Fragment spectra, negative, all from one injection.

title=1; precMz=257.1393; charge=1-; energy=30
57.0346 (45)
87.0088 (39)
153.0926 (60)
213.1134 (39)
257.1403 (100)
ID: Ion formula C13H21O5-; adduct and structure open. (p = 0.97). RT 5.4 min.
Peak formulas, by exact mass: m/z 57.0346 C3H5O- | m/z 87.0088 C3H3O3- (loss of C10H18O2) | m/z 153.0926 C9H13O2- (loss of C4H8O3) | m/z 213.1134 C11H17O4- (loss of C2H4O) | m/z 257.1403 precursor

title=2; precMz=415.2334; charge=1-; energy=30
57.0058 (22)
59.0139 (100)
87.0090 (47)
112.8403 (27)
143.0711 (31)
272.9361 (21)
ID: Ion formula C21H35O8-; adduct and structure open. (p = 0.98). RT 5.3 min.
Peak formulas, by exact mass: m/z 59.0139 C2H3O2- | m/z 87.0090 C3H3O3- | m/z 143.0711 C7H11O3-

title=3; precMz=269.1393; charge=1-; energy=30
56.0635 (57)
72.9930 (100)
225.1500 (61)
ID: Ion formula C14H21O5-; adduct and structure open. (p = 0.90). RT 5.4 min.
Peak formulas, by exact mass: m/z 72.9930 C2HO3- (loss of C12H20O2) | m/z 225.1500 C13H21O3- (loss of CO2)

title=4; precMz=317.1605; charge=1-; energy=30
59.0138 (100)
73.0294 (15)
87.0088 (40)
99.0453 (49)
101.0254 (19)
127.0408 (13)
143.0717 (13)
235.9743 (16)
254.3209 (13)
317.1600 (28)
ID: Ion formula C15H25O7-; adduct and structure open. (p = 0.98). RT 5.3 min.
Peak formulas, by exact mass: m/z 59.0138 C2H3O2- | m/z 73.0294 C3H5O2- | m/z 87.0088 C3H3O3- | m/z 99.0453 C5H7O2- | m/z 101.0254 C4H5O3- | m/z 127.0408 C6H7O3- (loss of C9H18O4) | m/z 143.0717 C7H11O3- (loss of C8H14O4) | m/z 317.1600 precursor

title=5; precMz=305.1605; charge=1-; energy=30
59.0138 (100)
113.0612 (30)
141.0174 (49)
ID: Ion formula C14H25O7-; adduct and structure open. Another ion of the same compound would help confirm this. (p = 0.92). RT 5.4 min.
Peak formulas, by exact mass: m/z 59.0138 C2H3O2- | m/z 113.0612 C6H9O2- (loss of C8H16O5)

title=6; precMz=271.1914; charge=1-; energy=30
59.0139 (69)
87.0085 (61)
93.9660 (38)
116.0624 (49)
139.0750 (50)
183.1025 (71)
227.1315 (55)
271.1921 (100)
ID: Ion formula C15H27O4-; adduct and structure open. (p = 0.99). RT 5.4 min.
Peak formulas, by exact mass: m/z 59.0139 C2H3O2- | m/z 87.0085 C3H3O3- (loss of C12H24O) | m/z 116.0624 C9H8-• | m/z 183.1025 C10H15O3- (loss of C5H12O) | m/z 271.1921 precursor

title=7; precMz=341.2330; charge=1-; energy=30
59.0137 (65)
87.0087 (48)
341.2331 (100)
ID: Ion formula C19H33O5-; adduct and structure open. (p = 0.99). RT 5.3 min.
Peak formulas, by exact mass: m/z 59.0137 C2H3O2- | m/z 87.0087 C3H3O3- | m/z 341.2331 precursor

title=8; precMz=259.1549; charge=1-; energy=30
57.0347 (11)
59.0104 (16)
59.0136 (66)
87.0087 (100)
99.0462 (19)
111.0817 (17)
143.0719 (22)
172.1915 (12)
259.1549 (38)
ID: Ion formula C13H23O5-; adduct and structure open. (p = 0.99). RT 5.3 min.
Peak formulas, by exact mass: m/z 57.0347 C3H5O- | m/z 59.0136 C2H3O2- | m/z 87.0087 C3H3O3- (loss of C10H20O2) | m/z 111.0817 C7H11O- (loss of C6H12O4) | m/z 143.0719 C7H11O3- (loss of C6H12O2) | m/z 259.1549 precursor

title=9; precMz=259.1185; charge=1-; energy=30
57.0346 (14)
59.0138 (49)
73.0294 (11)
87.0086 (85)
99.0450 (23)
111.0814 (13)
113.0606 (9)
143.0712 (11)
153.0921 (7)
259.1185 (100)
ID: Ion formula C12H19O6-; adduct and structure open. (p = 1.00). RT 5.4 min.
Peak formulas, by exact mass: m/z 57.0346 C3H5O- | m/z 59.0138 C2H3O2- | m/z 73.0294 C3H5O2- (loss of C9H14O4) | m/z 87.0086 C3H3O3- (loss of C9H16O3) | m/z 99.0450 C5H7O2- (loss of C7H12O4) | m/z 111.0814 C7H11O- (loss of C5H8O5) | m/z 113.0606 C6H9O2- (loss of C6H10O4) | m/z 143.0712 C7H11O3- (loss of C5H8O3) | m/z 153.0921 C9H13O2- (loss of C3H6O4) | m/z 259.1185 precursor

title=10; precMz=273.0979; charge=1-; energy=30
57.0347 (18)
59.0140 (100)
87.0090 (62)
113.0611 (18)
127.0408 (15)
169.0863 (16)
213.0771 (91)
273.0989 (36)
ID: Ion formula C12H17O7-; adduct and structure open. (p = 0.99). RT 5.4 min.
Peak formulas, by exact mass: m/z 57.0347 C3H5O- | m/z 59.0140 C2H3O2- | m/z 87.0090 C3H3O3- (loss of C9H14O4) | m/z 113.0611 C6H9O2- (loss of C6H8O5) | m/z 127.0408 C6H7O3- (loss of C6H10O4) | m/z 169.0863 C9H13O3- (loss of C3H4O4) | m/z 213.0771 C10H13O5- (loss of C2H4O2) | m/z 273.0989 precursor

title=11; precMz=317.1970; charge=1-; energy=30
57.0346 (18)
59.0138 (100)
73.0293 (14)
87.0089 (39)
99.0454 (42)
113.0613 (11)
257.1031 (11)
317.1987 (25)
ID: Ion formula C16H29O6-; adduct and structure open. (p = 0.98). RT 5.4 min.
Peak formulas, by exact mass: m/z 57.0346 C3H5O- | m/z 59.0138 C2H3O2- | m/z 73.0293 C3H5O2- | m/z 87.0089 C3H3O3- | m/z 99.0454 C5H7O2- | m/z 113.0613 C6H9O2- | m/z 317.1987 precursor

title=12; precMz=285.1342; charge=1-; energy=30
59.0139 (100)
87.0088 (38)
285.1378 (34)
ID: Ion formula C14H21O6-; adduct and structure open. (p = 0.98). RT 5.3 min.
Peak formulas, by exact mass: m/z 59.0139 C2H3O2- | m/z 87.0088 C3H3O3- (loss of C11H18O3)

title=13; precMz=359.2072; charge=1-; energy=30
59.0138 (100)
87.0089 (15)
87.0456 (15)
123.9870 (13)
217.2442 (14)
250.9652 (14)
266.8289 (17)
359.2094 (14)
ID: Ion formula C18H31O7-; adduct and structure open. (p = 0.98). RT 5.3 min.
Peak formulas, by exact mass: m/z 59.0138 C2H3O2- | m/z 87.0089 C3H3O3- | m/z 87.0456 C4H7O2- | m/z 359.2094 precursor

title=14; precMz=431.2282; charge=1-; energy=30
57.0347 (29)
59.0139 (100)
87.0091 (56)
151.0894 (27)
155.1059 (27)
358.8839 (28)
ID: Ion formula C21H35O9-; adduct and structure open. (p = 1.00). RT 5.4 min.
Peak formulas, by exact mass: m/z 57.0347 C3H5O- | m/z 59.0139 C2H3O2- | m/z 87.0091 C3H3O3-

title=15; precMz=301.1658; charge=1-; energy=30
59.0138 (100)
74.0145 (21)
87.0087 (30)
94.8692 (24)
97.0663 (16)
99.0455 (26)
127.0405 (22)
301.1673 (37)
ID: Ion formula C15H25O6-; adduct and structure open. (p = 0.99). RT 5.4 min.
Peak formulas, by exact mass: m/z 59.0138 C2H3O2- | m/z 87.0087 C3H3O3- | m/z 97.0663 C6H9O- | m/z 99.0455 C5H7O2- | m/z 127.0405 C6H7O3- (loss of C9H18O3) | m/z 301.1673 precursor

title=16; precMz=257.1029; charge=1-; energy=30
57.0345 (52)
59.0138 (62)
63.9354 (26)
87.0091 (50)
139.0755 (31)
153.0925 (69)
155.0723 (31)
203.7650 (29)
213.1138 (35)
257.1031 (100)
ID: Ion formula C12H17O6-; adduct and structure open. (p = 0.99). RT 5.4 min.
Peak formulas, by exact mass: m/z 57.0345 C3H5O- | m/z 59.0138 C2H3O2- (loss of C10H14O4) | m/z 87.0091 C3H3O3- (loss of C9H14O3) | m/z 139.0755 C8H11O2- (loss of C4H6O4) | m/z 153.0925 C9H13O2- (loss of C3H4O4) | m/z 213.1138 C11H17O4- (loss of CO2) | m/z 257.1031 precursor

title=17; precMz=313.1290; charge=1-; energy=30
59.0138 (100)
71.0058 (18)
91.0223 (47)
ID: Ion formula C15H21O7-; adduct and structure open. Another ion of the same compound would help confirm this. (p = 0.95). RT 5.4 min.
Peak formulas, by exact mass: m/z 59.0138 C2H3O2-

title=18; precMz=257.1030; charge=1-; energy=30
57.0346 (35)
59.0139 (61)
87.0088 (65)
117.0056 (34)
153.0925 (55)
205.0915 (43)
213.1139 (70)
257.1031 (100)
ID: Ion formula C12H17O6-; adduct and structure open. (p = 0.99). RT 5.3 min.
Peak formulas, by exact mass: m/z 57.0346 C3H5O- | m/z 59.0139 C2H3O2- (loss of C10H14O4) | m/z 87.0088 C3H3O3- (loss of C9H14O3) | m/z 153.0925 C9H13O2- (loss of C3H4O4) | m/z 213.1139 C11H17O4- (loss of CO2) | m/z 257.1031 precursor

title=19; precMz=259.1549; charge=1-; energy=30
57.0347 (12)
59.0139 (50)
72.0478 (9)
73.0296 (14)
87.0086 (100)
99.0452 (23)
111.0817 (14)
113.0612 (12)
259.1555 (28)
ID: Ion formula C13H23O5-; adduct and structure open. (p = 1.00). RT 5.4 min.
Peak formulas, by exact mass: m/z 57.0347 C3H5O- | m/z 59.0139 C2H3O2- | m/z 73.0296 C3H5O2- (loss of C10H18O3) | m/z 87.0086 C3H3O3- (loss of C10H20O2) | m/z 99.0452 C5H7O2- (loss of C8H16O3) | m/z 111.0817 C7H11O- (loss of C6H12O4) | m/z 113.0612 C6H9O2- (loss of C7H14O3) | m/z 259.1555 precursor

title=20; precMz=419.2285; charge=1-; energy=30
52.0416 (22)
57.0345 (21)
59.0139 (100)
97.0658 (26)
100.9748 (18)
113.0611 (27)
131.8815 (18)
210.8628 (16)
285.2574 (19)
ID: Ion formula C20H35O9-; adduct and structure open. (p = 0.94). RT 5.3 min.
Peak formulas, by exact mass: m/z 57.0345 C3H5O- | m/z 59.0139 C2H3O2- | m/z 97.0658 C6H9O- | m/z 113.0611 C6H9O2-

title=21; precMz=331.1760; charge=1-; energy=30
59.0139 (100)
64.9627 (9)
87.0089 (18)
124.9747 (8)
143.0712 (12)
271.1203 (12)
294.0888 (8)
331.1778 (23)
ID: Ion formula C16H27O7-; adduct and structure open. (p = 0.98). RT 5.4 min.
Peak formulas, by exact mass: m/z 59.0139 C2H3O2- | m/z 87.0089 C3H3O3- | m/z 143.0712 C7H11O3- (loss of C9H16O4) | m/z 331.1778 precursor

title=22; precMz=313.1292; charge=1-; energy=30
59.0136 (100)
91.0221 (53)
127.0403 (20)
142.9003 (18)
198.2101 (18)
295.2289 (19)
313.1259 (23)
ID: Ion formula C15H21O7-; adduct and structure open. Another ion of the same compound would help confirm this. (p = 0.93). RT 5.3 min.
Peak formulas, by exact mass: m/z 59.0136 C2H3O2- | m/z 127.0403 C6H7O3- (loss of C9H14O4) | m/z 313.1259 precursor

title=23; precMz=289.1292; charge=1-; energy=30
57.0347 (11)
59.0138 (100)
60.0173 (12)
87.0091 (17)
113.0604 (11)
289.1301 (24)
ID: Ion formula C13H21O7-; adduct and structure open. (p = 0.91). RT 5.4 min.
Peak formulas, by exact mass: m/z 57.0347 C3H5O- | m/z 59.0138 C2H3O2- | m/z 87.0091 C3H3O3- | m/z 113.0604 C6H9O2- (loss of C7H12O5) | m/z 289.1301 precursor

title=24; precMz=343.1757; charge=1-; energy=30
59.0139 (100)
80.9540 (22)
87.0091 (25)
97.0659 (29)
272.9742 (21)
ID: Ion formula C17H27O7-; adduct and structure open. (p = 0.95). RT 5.4 min.
Peak formulas, by exact mass: m/z 59.0139 C2H3O2- | m/z 87.0091 C3H3O3- | m/z 97.0659 C6H9O-

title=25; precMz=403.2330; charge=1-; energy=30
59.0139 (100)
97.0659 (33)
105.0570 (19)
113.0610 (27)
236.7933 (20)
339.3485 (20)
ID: Ion formula C20H35O8-; adduct and structure open. (p = 0.98). RT 5.4 min.
Peak formulas, by exact mass: m/z 59.0139 C2H3O2- | m/z 97.0659 C6H9O- | m/z 113.0610 C6H9O2-

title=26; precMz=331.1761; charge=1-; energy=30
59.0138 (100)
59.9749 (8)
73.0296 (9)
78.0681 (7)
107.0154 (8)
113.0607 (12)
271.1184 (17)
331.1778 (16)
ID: Ion formula C16H27O7-; adduct and structure open. (p = 0.98). RT 5.3 min.
Peak formulas, by exact mass: m/z 59.0138 C2H3O2- | m/z 73.0296 C3H5O2- | m/z 113.0607 C6H9O2- | m/z 271.1184 C13H19O6- (loss of C3H8O) | m/z 331.1778 precursor

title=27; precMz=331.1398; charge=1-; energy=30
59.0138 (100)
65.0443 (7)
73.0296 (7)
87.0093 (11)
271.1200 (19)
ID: Ion formula C15H23O8-; adduct and structure open. (p = 0.99). RT 5.4 min.
Peak formulas, by exact mass: m/z 59.0138 C2H3O2- | m/z 73.0296 C3H5O2- | m/z 87.0093 C3H3O3-

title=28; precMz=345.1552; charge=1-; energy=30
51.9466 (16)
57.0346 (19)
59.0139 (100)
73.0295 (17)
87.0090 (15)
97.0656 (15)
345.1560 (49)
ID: Ion formula C16H25O8-; adduct and structure open. (p = 0.97). RT 5.3 min.
Peak formulas, by exact mass: m/z 57.0346 C3H5O- | m/z 59.0139 C2H3O2- | m/z 73.0295 C3H5O2- | m/z 87.0090 C3H3O3- | m/z 97.0656 C6H9O- | m/z 345.1560 precursor

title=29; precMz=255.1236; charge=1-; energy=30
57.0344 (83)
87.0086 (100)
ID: Ion formula C13H19O5-; adduct and structure open. (p = 0.95). RT 5.3 min.
Peak formulas, by exact mass: m/z 57.0344 C3H5O- (loss of C10H14O4) | m/z 87.0086 C3H3O3- (loss of C10H16O2)

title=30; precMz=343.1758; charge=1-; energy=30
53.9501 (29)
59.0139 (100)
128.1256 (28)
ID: Ion formula C17H27O7-; adduct and structure open. (p = 0.93). RT 5.3 min.
Peak formulas, by exact mass: m/z 59.0139 C2H3O2-

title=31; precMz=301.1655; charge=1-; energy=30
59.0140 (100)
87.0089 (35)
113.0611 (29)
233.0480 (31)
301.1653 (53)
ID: Ion formula C15H25O6-; adduct and structure open. (p = 0.96). RT 5.3 min.
Peak formulas, by exact mass: m/z 59.0140 C2H3O2- | m/z 87.0089 C3H3O3- | m/z 113.0611 C6H9O2- (loss of C9H16O4) | m/z 301.1653 precursor

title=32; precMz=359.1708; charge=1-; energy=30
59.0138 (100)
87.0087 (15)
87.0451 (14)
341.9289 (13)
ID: Ion formula C17H27O8-; adduct and structure open. (p = 0.97). RT 5.4 min.
Peak formulas, by exact mass: m/z 59.0138 C2H3O2- | m/z 87.0087 C3H3O3- | m/z 87.0451 C4H7O2-

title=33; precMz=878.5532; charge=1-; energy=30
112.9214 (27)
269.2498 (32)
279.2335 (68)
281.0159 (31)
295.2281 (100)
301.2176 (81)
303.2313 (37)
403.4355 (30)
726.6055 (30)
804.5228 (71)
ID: Likely formula C46H78NO9P ([M+CH3COO]-, ion C48H81NO11P-). (p = 0.93). RT 5.3 min.
Peak formulas, by exact mass: m/z 279.2335 C18H31O2- | m/z 295.2281 C18H31O3- | m/z 301.2176 C20H29O2- | m/z 726.6055 C46H80NO5- (loss of C2HO6P)

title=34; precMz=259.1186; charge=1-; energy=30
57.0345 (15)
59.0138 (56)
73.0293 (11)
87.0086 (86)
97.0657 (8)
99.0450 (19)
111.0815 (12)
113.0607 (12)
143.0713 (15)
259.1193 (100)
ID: Ion formula C12H19O6-; adduct and structure open. (p = 1.00). RT 5.3 min.
Peak formulas, by exact mass: m/z 57.0345 C3H5O- | m/z 59.0138 C2H3O2- | m/z 73.0293 C3H5O2- (loss of C9H14O4) | m/z 87.0086 C3H3O3- (loss of C9H16O3) | m/z 97.0657 C6H9O- (loss of C6H10O5) | m/z 99.0450 C5H7O2- (loss of C7H12O4) | m/z 111.0815 C7H11O- (loss of C5H8O5) | m/z 113.0607 C6H9O2- (loss of C6H10O4) | m/z 143.0713 C7H11O3- (loss of C5H8O3) | m/z 259.1193 precursor

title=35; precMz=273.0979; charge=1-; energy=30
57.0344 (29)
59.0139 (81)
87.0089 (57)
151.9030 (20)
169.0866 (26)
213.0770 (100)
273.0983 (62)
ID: Ion formula C12H17O7-; adduct and structure open. (p = 0.99). RT 5.3 min.
Peak formulas, by exact mass: m/z 57.0344 C3H5O- | m/z 59.0139 C2H3O2- | m/z 87.0089 C3H3O3- (loss of C9H14O4) | m/z 169.0866 C9H13O3- (loss of C3H4O4) | m/z 213.0770 C10H13O5- (loss of C2H4O2) | m/z 273.0983 precursor

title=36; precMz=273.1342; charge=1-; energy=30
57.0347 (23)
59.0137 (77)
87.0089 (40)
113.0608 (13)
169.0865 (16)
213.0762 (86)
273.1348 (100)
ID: Ion formula C13H21O6-; adduct and structure open. (p = 1.00). RT 5.4 min.
Peak formulas, by exact mass: m/z 57.0347 C3H5O- | m/z 59.0137 C2H3O2- | m/z 87.0089 C3H3O3- (loss of C10H18O3) | m/z 113.0608 C6H9O2- (loss of C7H12O4) | m/z 169.0865 C9H13O3- (loss of C4H8O3) | m/z 213.0762 C10H13O5- (loss of C3H8O) | m/z 273.1348 precursor

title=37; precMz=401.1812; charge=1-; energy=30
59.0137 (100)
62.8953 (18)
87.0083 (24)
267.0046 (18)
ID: Ion formula C19H29O9-; adduct and structure open. (p = 0.91). RT 5.3 min.
Peak formulas, by exact mass: m/z 59.0137 C2H3O2- | m/z 87.0083 C3H3O3-

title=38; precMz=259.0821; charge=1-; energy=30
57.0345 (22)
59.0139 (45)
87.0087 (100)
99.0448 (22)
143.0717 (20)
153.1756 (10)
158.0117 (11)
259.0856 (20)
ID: Ion formula C11H15O7-; adduct and structure open. (p = 0.99). RT 5.3 min.
Peak formulas, by exact mass: m/z 57.0345 C3H5O- | m/z 59.0139 C2H3O2- | m/z 87.0087 C3H3O3- (loss of C8H12O4) | m/z 99.0448 C5H7O2- (loss of C6H8O5) | m/z 143.0717 C7H11O3- (loss of C4H4O4)

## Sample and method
Source: Caenorhabditis elegans
Mass spectrometer: Thermo Orbitrap ID-X Tribrid
Genotype: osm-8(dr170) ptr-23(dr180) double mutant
Time: day 1 adult
Medium: NGM plates with OP50, 51 mM NaCl
Method: negative mode lipidomics, C18
Material: whole worms (day 1 adults)
This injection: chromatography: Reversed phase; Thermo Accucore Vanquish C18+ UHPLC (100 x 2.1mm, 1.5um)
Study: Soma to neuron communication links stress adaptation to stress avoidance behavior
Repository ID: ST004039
